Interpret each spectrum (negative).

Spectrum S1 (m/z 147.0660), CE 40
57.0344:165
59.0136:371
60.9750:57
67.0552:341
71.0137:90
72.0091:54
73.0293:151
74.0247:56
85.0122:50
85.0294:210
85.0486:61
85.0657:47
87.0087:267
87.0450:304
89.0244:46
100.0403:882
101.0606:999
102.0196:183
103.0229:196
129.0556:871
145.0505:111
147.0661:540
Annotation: Composition C6H11O4-; not identified further. Confidence 0.97. RT 7.9 min.
Peaks: 147.0661 C6H11O4- precursor; 129.0556 C6H9O3- loss of H2O; 101.0606 C5H9O2- loss of CH2O2; 89.0244 C3H5O3- loss of C3H6O; 87.0450 C4H7O2- loss of C2H4O2; 87.0087 C3H3O3- loss of C3H8O; 85.0657 C5H9O- loss of CH2O3; 85.0294 C4H5O2- loss of C2H6O2; 73.0293 C3H5O2- loss of C3H6O2; 71.0137 C3H3O2- loss of C3H8O2; 67.0552 C5H7- loss of CH4O4; 59.0136 C2H3O2- loss of C4H8O2; 57.0344 C3H5O- loss of C3H6O3

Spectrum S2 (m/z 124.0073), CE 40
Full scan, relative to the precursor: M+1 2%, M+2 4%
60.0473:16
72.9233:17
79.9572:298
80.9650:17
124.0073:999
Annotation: C2H6NO3S-; most likely C2H7NO3S as [M-H]-. No structure assigned. Confidence 0.99. RT 8.5 min.
Peaks: 124.0073 C2H6NO3S- precursor; 80.9650 HO3S- loss of C2H5N
Possible structures for C2H7NO3S [M-H]- (probability): Taurine, NCCS(=O)(=O)O (48%); dimethylsulfamic acid, CN(C)S(=O)(=O)O (4%); none of these (48%)

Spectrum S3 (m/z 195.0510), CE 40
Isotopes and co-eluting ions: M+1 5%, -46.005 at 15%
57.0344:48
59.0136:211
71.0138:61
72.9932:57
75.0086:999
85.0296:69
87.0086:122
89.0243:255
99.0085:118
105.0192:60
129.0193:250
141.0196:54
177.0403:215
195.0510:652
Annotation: Level 3: C6H12O7 | [M-H]- | Gluconic acid or isomer | O=C(O)C(O)C(O)C(O)C(O)CO. Compound class: Organooxygen compounds. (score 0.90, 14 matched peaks). RT 9.6 min.
Peaks: 195.0510 C6H11O7- precursor; 177.0403 C6H9O6- loss of H2O; 129.0193 C5H5O4- loss of CH6O3; 99.0085 C4H3O3- loss of C2H8O4; 89.0243 C3H5O3- loss of C3H6O4; 87.0086 C3H3O3- loss of C3H8O4; 85.0296 C4H5O2- loss of C2H6O5; 75.0086 C2H3O3- loss of C4H8O4; 72.9932 C2HO3- loss of C4H10O4; 71.0138 C3H3O2- loss of C3H8O5; 59.0136 C2H3O2- loss of C4H8O5; 57.0344 C3H5O- loss of C3H6O6

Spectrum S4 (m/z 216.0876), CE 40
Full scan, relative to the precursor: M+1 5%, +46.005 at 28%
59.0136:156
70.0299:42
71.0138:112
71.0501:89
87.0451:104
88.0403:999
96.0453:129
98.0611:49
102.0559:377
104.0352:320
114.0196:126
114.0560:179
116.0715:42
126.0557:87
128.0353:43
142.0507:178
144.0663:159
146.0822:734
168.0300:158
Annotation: Composition C9H14NO5-; not identified further. Confidence 0.99. RT 9.3 min.
Peaks: 168.0300 C7H6NO4- loss of C2H8O; 146.0822 C6H12NO3- loss of C3H2O2; 144.0663 C6H10NO3- loss of C3H4O2; 142.0507 C6H8NO3- loss of C3H6O2; 128.0353 C5H6NO3- loss of C4H8O2; 126.0557 C6H8NO2- loss of C3H6O3; 116.0715 C5H10NO2- loss of C4H4O3; 114.0560 C5H8NO2- loss of C4H6O3; 114.0196 C4H4NO3- loss of C5H10O2; 104.0352 C3H6NO3- loss of C6H8O2; 102.0559 C4H8NO2- loss of C5H6O3; 98.0611 C5H8NO- loss of C4H6O4; 96.0453 C5H6NO- loss of C4H8O4; 88.0403 C3H6NO2- loss of C6H8O3; 87.0451 C4H7O2- loss of C5H7NO3; 71.0501 C4H7O- loss of C5H7NO4; 71.0138 C3H3O2- loss of C6H11NO3; 70.0299 C3H4NO- loss of C6H10O4; 59.0136 C2H3O2- loss of C7H11NO3

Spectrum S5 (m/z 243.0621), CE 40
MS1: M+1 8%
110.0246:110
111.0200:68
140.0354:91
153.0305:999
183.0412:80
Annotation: Neutral formula C9H12N2O6 ([M-H]-); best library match Pseudouridine, SMILES c1(C2OC(CO)C(O)C2O)cnc(O)nc1O. Class: Nucleoside and nucleotide analogues. RT 7.8 min.
Peaks: 183.0412 C7H7N2O4- loss of C2H4O2; 153.0305 C6H5N2O3- loss of C3H6O3; 140.0354 C6H6NO3- loss of C3H5NO3; 111.0200 C4H3N2O2- (piece *c1cnc(O)nc1O); 110.0246 C5H4NO2- loss of C4H7NO4

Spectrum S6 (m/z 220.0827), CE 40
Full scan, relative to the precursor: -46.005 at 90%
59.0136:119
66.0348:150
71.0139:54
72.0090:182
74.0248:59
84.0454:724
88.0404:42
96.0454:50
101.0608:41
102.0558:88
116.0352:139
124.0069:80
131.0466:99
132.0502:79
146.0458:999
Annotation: Composition C8H14NO6-; not identified further. Confidence 1.00. RT 8.9 min.
Peaks: 146.0458 C5H8NO4- loss of C3H6O2; 116.0352 C4H6NO3- loss of C4H8O3; 102.0558 C4H8NO2- loss of C4H6O4; 101.0608 C5H9O2- loss of C3H5NO4; 96.0454 C5H6NO- loss of C3H8O5; 88.0404 C3H6NO2- loss of C5H8O4; 84.0454 C4H6NO- loss of C4H8O5; 74.0248 C2H4NO2- loss of C6H10O4; 72.0090 C2H2NO2- loss of C6H12O4; 71.0139 C3H3O2- loss of C5H11NO4; 66.0348 C4H4N- loss of C4H10O6; 59.0136 C2H3O2- loss of C6H11NO4

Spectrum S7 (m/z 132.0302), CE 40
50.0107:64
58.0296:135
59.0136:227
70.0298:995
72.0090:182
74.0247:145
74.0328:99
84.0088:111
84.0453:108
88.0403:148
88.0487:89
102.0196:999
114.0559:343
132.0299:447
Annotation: Composition C4H6NO4-; not identified further. Confidence 1.00. RT 8.7 min.
Peaks: 132.0299 C4H6NO4- precursor; 102.0196 C3H4NO3- loss of CH2O; 88.0403 C3H6NO2- loss of CO2; 84.0088 C3H2NO2- loss of CH4O2; 74.0247 C2H4NO2- loss of C2H2O2; 72.0090 C2H2NO2- loss of C2H4O2; 70.0298 C3H4NO- loss of CH2O3; 59.0136 C2H3O2- loss of C2H3NO2; 58.0296 C2H4NO- loss of C2H2O3

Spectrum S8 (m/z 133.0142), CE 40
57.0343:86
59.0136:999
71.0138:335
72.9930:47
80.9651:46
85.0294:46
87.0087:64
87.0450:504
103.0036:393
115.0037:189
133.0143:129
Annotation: Composition C4H5O5-; not identified further. Confidence 1.00. RT 7.8 min.
Peaks: 133.0143 C4H5O5- precursor; 115.0037 C4H3O4- loss of H2O; 103.0036 C3H3O4- loss of CH2O; 87.0087 C3H3O3- loss of CH2O2; 72.9930 C2HO3- loss of C2H4O2; 71.0138 C3H3O2- loss of CH2O3; 59.0136 C2H3O2- loss of C2H2O3

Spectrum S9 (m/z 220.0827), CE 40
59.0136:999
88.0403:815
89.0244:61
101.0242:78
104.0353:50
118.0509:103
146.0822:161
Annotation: Composition C8H14NO6-; not identified further. Confidence 0.97. RT 9.8 min.
Peaks: 146.0822 C6H12NO3- loss of C2H2O3; 118.0509 C4H8NO3- loss of C4H6O3; 104.0353 C3H6NO3- loss of C5H8O3; 101.0242 C4H5O3- loss of C4H9NO3; 89.0244 C3H5O3- loss of C5H9NO3; 88.0403 C3H6NO2- loss of C5H8O4; 59.0136 C2H3O2- loss of C6H11NO4

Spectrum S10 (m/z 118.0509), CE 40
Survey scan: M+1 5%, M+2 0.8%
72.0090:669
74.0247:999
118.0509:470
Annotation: [M-H]- of C4H9NO3: threonine, CC(O)C(N)C(=O)O. Likely class: Carboxylic acids and derivatives. Confidence 0.93. RT 9.8 min.
Peaks: 118.0509 C4H8NO3- precursor; 74.0247 C2H4NO2- glycinate; 72.0090 C2H2NO2- loss of C2H6O
Possible structures for C4H9NO3 [M-H]- (probability): threonine, CC(O)C(N)C(=O)O (93%); none of these (7%)

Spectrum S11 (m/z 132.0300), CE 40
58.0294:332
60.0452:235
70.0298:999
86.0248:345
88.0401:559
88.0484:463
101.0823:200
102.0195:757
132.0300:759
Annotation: Composition C4H6NO4-; not identified further. Likely class: Carboxylic acids and derivatives. Confidence 0.91. RT 8.0 min.
Peaks: 132.0300 C4H6NO4- precursor; 102.0195 C3H4NO3- loss of CH2O; 88.0401 C3H6NO2- loss of CO2; 86.0248 C3H4NO2- loss of CH2O2; 70.0298 C3H4NO- loss of CH2O3; 60.0452 C2H6NO- loss of C2O3; 58.0294 C2H4NO- loss of C2H2O3

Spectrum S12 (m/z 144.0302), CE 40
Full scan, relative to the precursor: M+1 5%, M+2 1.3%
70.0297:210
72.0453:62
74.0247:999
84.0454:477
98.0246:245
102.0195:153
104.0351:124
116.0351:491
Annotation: Composition C5H6NO4-; not identified further. Confidence 1.00. RT 8.0 min.
Peaks: 116.0351 C4H6NO3- loss of CO; 102.0195 C3H4NO3- loss of C2H2O; 98.0246 C4H4NO2- loss of CH2O2; 74.0247 C2H4NO2- loss of C3H2O2; 72.0453 C3H6NO- loss of C2O3; 70.0297 C3H4NO- loss of C2H2O3

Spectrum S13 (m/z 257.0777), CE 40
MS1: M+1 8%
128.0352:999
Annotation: Composition C10H13N2O6-; not identified further. Likely class: Carboxylic acids and derivatives. Confidence 0.96. RT 8.0 min.
Peaks: 128.0352 C5H6NO3- loss of C5H7NO3

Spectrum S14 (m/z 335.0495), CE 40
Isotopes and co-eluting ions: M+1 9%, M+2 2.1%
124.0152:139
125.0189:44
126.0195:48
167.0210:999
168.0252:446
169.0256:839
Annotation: Composition C10H7N8O6-; not identified further. Likely class: Imidazopyrimidines. Confidence 0.98. RT 9.3 min.
Peaks: 169.0256 C6H5N2O4- loss of C4H2N6O2; 167.0210 C5H3N4O3- loss of C5H4N4O3; 126.0195 C5H4NO3-; 124.0152 C4H2N3O2-

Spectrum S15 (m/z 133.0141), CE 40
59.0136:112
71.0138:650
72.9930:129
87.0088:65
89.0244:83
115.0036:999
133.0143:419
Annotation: Composition C4H5O5-; not identified further. Confidence 1.00. RT 9.5 min.
Peaks: 133.0143 C4H5O5- precursor; 115.0036 C4H3O4- loss of H2O; 89.0244 C3H5O3- loss of CO2; 87.0088 C3H3O3- loss of CH2O2; 72.9930 C2HO3- loss of C2H4O2; 71.0138 C3H3O2- loss of CH2O3; 59.0136 C2H3O2- loss of C2H2O3

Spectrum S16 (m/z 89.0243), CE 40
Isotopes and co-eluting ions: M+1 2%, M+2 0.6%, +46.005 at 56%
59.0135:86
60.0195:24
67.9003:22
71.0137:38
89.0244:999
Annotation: C3H5O3-; most likely C3H6O3 as [M-H]-. No structure assigned. Confidence 0.90. RT 8.3 min.
Peaks: 89.0244 C3H5O3- precursor; 71.0137 C3H3O2- loss of H2O; 59.0135 C2H3O2- loss of CH2O
Possible structures for C3H6O3 [M-H]- (probability): 3-hydroxypropionic acid, O=C(O)CCO (30%); Dihydroxyacetone, O=C(CO)CO (8%); 2-(hydroxymethyl)oxiran-2-ol, OCC1(O)CO1 (6%); cyclopropane-1,1,2-triol, OC1CC1(O)O (6%); none of these (50%)

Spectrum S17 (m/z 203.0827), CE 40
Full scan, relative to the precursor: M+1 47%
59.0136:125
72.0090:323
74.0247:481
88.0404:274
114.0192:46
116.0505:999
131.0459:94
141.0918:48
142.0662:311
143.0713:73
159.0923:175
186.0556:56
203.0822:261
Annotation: [M-H]- of C11H12N2O2. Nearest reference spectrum Tryptophan, c1cccc2c(CC(N)C(=O)O)c[nH]c12; the fit is partial, so an isomer is as likely. Belongs to Organoheterocyclic compounds / Indoles and derivatives. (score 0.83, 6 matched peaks). RT 9.7 min.
Peaks: 203.0822 C11H11N2O2- precursor; 186.0556 C11H8NO2- loss of NH3; 159.0923 C10H11N2- loss of CO2; 142.0662 C10H8N- loss of CH3NO2; 116.0505 C8H6N- loss of C3H5NO2; 74.0247 C2H4NO2- loss of C9H7N; 72.0090 C2H2NO2- loss of C9H9N

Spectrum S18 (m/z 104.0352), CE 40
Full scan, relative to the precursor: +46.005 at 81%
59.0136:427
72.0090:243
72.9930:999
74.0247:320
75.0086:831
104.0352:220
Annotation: C3H6NO3-; most likely C3H7NO3 as [M-H]-. No structure assigned. Confidence 0.97. RT 8.7 min.
Peaks: 104.0352 C3H6NO3- precursor; 75.0086 C2H3O3- loss of CH3N; 74.0247 C2H4NO2- loss of CH2O; 72.9930 C2HO3- loss of CH5N; 72.0090 C2H2NO2- loss of CH4O; 59.0136 C2H3O2- loss of CH3NO

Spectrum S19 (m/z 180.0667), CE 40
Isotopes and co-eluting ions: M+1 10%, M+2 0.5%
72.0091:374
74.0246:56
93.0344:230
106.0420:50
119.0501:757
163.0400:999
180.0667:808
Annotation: Putatively Tyrosine (C9H11NO3, [M-H]-): NC(Cc1ccc(O)cc1)C(=O)O. Class: Carboxylic acids and derivatives. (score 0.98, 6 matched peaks). RT 8.3 min.
Peaks: 180.0667 C9H10NO3- precursor; 163.0400 C9H7O3- loss of NH3; 119.0501 C8H7O- loss of CH3NO2; 93.0344 C6H5O- (piece *c1ccc(O)cc1); 74.0246 C2H4NO2- glycinate; 72.0091 C2H2NO2- loss of C7H8O

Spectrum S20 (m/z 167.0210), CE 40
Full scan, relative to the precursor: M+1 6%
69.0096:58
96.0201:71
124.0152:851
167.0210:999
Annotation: Composition C5H3N4O3-; not identified further. Likely class: Imidazopyrimidines. Possibly formed in the source. Confidence 1.00. RT 9.3 min.
Peaks: 167.0210 C5H3N4O3- precursor; 124.0152 C4H2N3O2- loss of HNCO; 96.0201 C3H2N3O- loss of C2HNO2; 69.0096 C2HN2O- loss of C3H2N2O2

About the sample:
Source given for the study: Homo sapiens
Acquired on: Thermo Q Exactive Plus Orbitrap
Preparation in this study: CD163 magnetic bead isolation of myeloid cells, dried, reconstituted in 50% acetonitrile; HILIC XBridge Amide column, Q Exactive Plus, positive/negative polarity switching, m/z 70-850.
Sample: chromatography: HILIC; Water''s Xbridge amide (100 x 3mm, 3.5 um); material: Brain
Data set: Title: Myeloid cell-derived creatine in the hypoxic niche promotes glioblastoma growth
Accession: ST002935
